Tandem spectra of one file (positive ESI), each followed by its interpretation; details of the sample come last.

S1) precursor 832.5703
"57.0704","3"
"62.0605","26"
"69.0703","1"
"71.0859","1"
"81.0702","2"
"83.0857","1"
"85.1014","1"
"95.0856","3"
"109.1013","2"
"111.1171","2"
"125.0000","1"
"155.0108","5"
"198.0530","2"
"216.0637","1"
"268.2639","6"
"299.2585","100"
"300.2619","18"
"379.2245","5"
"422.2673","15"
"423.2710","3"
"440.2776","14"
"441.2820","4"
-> No annotation. Observed at 287 s.

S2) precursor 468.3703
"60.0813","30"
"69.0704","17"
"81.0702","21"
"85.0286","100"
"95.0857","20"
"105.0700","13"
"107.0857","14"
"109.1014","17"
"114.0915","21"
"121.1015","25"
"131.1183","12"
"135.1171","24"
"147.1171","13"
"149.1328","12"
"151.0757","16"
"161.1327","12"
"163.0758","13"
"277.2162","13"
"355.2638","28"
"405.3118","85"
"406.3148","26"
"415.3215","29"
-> CAR 20:2;O, C27H49NO5, [M+H]+; acylcarnitine by its class-specific fragments. Only the carbons, unsaturation and extra oxygens of the chain are known. Observed at 282 s.

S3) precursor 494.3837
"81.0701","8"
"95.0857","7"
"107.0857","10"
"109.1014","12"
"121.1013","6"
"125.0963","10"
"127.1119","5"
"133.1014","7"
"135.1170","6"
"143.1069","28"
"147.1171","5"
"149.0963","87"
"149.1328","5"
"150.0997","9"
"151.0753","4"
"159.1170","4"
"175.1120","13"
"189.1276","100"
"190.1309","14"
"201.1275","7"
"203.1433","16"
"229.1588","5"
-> C29H52NO5+; most likely C29H48O5 as [M+NH4]+. No structure assigned. (p = 0.92). Observed at 255 s.

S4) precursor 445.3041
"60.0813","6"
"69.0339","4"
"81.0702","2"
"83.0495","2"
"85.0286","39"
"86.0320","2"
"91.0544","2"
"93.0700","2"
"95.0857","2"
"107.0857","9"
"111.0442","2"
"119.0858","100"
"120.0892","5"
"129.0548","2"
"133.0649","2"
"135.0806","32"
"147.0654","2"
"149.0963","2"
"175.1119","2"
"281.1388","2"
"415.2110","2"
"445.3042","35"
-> Ion formula C24H42N2NaO4+; adduct and structure open. This ion alone may not settle the call. (p = 0.90). Observed at 278 s.

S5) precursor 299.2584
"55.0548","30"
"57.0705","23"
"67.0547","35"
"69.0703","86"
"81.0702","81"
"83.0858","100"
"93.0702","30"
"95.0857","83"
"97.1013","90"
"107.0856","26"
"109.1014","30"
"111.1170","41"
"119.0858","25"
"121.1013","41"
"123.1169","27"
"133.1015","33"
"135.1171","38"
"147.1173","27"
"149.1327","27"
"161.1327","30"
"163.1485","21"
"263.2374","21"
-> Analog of FA 18:2; mass difference +18.0106, +H2O. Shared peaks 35, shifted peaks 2. That gives C18H35O3+. Reads as water added: a hydrated form, or a less dehydrated ion of the same compound. Treat the relationship as a lead only. Observed at 258 s.

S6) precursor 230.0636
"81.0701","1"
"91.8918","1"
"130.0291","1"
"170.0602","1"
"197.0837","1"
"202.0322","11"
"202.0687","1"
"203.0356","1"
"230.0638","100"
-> C13H12NOS+; most likely C13H11NOS as [M+H]+. No structure assigned. (p = 0.90). Observed at 270 s.
Possible structures for C13H11NOS [M+H]+ (probability): 0.13 CCN1C(=O)c2cccc3c(S)ccc1c23 (in silico); 0.87 other

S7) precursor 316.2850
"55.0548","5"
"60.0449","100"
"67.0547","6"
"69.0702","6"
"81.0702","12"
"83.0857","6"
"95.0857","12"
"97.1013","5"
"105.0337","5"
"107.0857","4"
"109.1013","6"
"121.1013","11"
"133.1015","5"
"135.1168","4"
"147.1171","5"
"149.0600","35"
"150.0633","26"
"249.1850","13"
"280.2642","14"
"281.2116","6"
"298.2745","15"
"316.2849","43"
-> C18H38NO3+; most likely C18H37NO3 as [M+H]+. No structure assigned. (p = 0.70). Observed at 261 s.

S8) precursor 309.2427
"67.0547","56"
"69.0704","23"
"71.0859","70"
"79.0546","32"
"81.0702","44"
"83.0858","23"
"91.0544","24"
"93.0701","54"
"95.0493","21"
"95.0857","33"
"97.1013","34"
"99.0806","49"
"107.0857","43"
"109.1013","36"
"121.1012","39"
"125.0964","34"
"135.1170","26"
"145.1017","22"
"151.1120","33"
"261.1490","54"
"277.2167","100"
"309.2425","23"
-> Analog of FA 18:3;O; mass difference +14.0157, +CH2. (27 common, 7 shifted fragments) Ion C19H33O3+, neutral C19H32O3. The formula is firmer than the structure. Observed at 256 s.

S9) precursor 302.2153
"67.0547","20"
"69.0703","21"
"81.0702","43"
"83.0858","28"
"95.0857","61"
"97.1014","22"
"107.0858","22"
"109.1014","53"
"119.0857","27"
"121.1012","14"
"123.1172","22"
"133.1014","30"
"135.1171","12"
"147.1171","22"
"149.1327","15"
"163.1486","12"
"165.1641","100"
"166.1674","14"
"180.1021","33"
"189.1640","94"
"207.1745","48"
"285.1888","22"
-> Tentative composition C16H32NO2S+. (p = 0.81). Observed at 255 s.

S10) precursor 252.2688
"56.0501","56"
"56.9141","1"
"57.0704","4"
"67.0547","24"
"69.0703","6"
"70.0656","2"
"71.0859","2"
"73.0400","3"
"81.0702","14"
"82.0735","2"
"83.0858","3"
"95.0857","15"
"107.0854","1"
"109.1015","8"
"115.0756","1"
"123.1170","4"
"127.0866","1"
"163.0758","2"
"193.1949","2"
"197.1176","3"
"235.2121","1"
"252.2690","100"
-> Ion formula C17H34N+; adduct and structure open. (p = 0.99). Observed at 284 s.

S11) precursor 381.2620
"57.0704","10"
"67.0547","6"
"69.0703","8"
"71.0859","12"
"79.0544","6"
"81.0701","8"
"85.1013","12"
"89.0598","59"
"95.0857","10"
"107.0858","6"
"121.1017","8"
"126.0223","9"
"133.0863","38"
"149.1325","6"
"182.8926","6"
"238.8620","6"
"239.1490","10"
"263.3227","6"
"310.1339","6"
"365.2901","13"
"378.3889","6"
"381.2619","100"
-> Ion formula C20H38NaO5+; adduct and structure open. This ion alone may not settle the call. (p = 0.91). Observed at 295 s.

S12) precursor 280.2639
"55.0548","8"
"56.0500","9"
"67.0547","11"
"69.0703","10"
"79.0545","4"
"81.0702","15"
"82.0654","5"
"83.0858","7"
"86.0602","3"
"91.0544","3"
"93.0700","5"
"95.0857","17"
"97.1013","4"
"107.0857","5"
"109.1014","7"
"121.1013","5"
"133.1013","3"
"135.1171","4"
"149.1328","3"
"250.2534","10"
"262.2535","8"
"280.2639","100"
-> Ion formula C18H34NO+; adduct and structure open. (p = 0.99). Observed at 267 s.

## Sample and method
Source: Mus musculus
Mass spectrometer: Q Exactive
Method: C18 positive mode DDA Q Exactive
Material: feces
Title: Maternal Infant Mouse Antibiotics
Tags: antibiotics, milk
